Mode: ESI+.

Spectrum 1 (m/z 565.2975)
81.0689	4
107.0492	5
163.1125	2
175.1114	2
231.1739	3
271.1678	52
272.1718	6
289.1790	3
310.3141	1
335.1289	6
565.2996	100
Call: Unassigned. RT = 5.5 min

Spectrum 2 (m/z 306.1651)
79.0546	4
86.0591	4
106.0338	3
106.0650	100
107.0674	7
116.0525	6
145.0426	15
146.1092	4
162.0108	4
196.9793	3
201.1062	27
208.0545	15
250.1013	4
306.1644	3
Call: [M+H]+ of buprofezin (C16H23N3OS); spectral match. CC(C)N1C(=O)N(c2ccccc2)CSC1=NC(C)(C)C. RT = 5.4 min.
Peak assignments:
- 306.1644 = C16H24N3OS+ (precursor)
- 250.1013 = C12H16N3OS+ from *N=C1SCN(c2ccccc2)C(=O)N1C(C)C
- 208.0545 = C9H10N3OS+ (C7H14 lost)
- 201.1062 = C9H17N2OS+
- 145.0426 = C5H9N2OS+
- 116.0525 = C5H10NS+
- 106.0650 = C7H8N+
- 79.0546 = C6H7+ from *c1ccccc1

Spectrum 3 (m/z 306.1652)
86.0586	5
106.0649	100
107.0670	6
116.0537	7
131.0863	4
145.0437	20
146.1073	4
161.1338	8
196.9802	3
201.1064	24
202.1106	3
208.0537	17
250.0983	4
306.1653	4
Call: Level 2: buprofezin | C16H23N3OS | [M+H]+ | CC(C)N1C(=O)N(c2ccccc2)CSC1=NC(C)(C)C. RT = 5.5 min.
Peak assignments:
- 306.1653 = C16H24N3OS+ (precursor)
- 208.0537 = C9H10N3OS+ (C7H14 lost)
- 201.1064 = C9H17N2OS+
- 145.0437 = C5H9N2OS+
- 116.0537 = C5H10NS+
- 106.0649 = C7H8N+

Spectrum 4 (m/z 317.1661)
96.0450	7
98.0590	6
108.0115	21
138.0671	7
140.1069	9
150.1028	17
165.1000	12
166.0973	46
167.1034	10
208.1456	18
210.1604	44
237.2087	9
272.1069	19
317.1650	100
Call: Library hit: Bupirimate; C13H24N4O3S; [M+H]+; CCCCc1c(C)nc(NCC)nc1OS(=O)(=O)N(C)C. (Organic nitrogen compounds > Organonitrogen compounds). RT = 5.5 min.
Peak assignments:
- 317.1650 = C13H25N4O3S+ (precursor)
- 272.1069 = C11H18N3O3S+ (C2H7N lost)
- 237.2087 = C13H25N4+ (SO3 lost)
- 210.1604 = C11H20N3O+ from *Oc1nc(NCC)nc(C)c1CCCC
- 208.1456 = C11H18N3O+ from *Oc1nc(NCC)nc(C)c1CCCC
- 166.0973 = C8H12N3O+
- 150.1028 = C8H12N3+
- 140.1069 = C8H14NO+
- 138.0671 = C6H8N3O+
- 108.0115 = C2H6NO2S+
- 96.0450 = C5H6NO+

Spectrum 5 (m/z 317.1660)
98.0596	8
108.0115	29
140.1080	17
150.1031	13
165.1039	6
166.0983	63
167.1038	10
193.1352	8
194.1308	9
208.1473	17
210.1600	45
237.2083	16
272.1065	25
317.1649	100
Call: Level 2: Bupirimate | C13H24N4O3S | [M+H]+ | CCCCc1c(C)nc(NCC)nc1OS(=O)(=O)N(C)C. (Organonitrogen compounds). RT = 5.6 min.
Peak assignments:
- 317.1649 = C13H25N4O3S+ (precursor)
- 272.1065 = C11H18N3O3S+ (C2H7N lost)
- 237.2083 = C13H25N4+ (SO3 lost)
- 210.1600 = C11H20N3O+ from *Oc1nc(NCC)nc(C)c1CCCC
- 166.0983 = C8H12N3O+
- 150.1031 = C8H12N3+
- 140.1080 = C8H14NO+
- 108.0115 = C2H6NO2S+
- 98.0596 = C5H8NO+

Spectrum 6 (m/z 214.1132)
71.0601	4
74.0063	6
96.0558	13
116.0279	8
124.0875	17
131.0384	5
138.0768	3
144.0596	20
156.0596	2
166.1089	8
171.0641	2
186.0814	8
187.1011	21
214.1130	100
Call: Neutral formula C8H15N5S ([M+H]+); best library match Simetryn, SMILES CCNc1nc(NCC)nc(SC)n1. Class: Organoheterocyclic compounds > Triazines. RT = 5.6 min.
Peak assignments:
- 214.1130 = C8H16N5S+ (precursor)
- 187.1011 = C7H15N4S+ (HCN lost)
- 186.0814 = C6H12N5S+ (C2H4 lost)
- 166.1089 = C7H12N5+ (CH4S lost)
- 144.0596 = C5H10N3S+ (C3H6N2 lost)
- 138.0768 = C5H8N5+ (C3H8S lost)
- 124.0875 = C6H10N3+ (C2H6N2S lost)
- 116.0279 = C3H6N3S+ (C5H10N2 lost)
- 96.0558 = C4H6N3+
- 74.0063 = C2H4NS+
- 71.0601 = C3H7N2+

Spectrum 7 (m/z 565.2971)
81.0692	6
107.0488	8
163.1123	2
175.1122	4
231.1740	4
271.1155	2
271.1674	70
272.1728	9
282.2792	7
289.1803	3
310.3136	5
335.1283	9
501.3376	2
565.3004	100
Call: Unassigned. RT = 5.6 min

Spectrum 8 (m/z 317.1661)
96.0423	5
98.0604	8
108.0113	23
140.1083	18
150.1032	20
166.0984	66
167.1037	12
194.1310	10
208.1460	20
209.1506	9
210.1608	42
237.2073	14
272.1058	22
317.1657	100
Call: [M+H]+ of Bupirimate (C13H24N4O3S); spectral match. CCCCc1c(C)nc(NCC)nc1OS(=O)(=O)N(C)C. Compound class: Organic nitrogen compounds > Organonitrogen compounds. RT = 5.6 min.
Peak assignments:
- 317.1657 = C13H25N4O3S+ (precursor)
- 237.2073 = C13H25N4+ (SO3 lost)
- 210.1608 = C11H20N3O+ from *Oc1nc(NCC)nc(C)c1CCCC
- 166.0984 = C8H12N3O+
- 150.1032 = C8H12N3+
- 140.1083 = C8H14NO+
- 108.0113 = C2H6NO2S+
- 98.0604 = C5H8NO+

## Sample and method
Instrument: maXis
Sample: run type: standard; method: LC-MS/MS, qTOF maXis II HD; material: pesticide standard mix 5
Study: Pesticide standards on the qTOF Maxis II HD in positive and negative ionisation mode. Collected for the EU project 3D-Plant2Cells
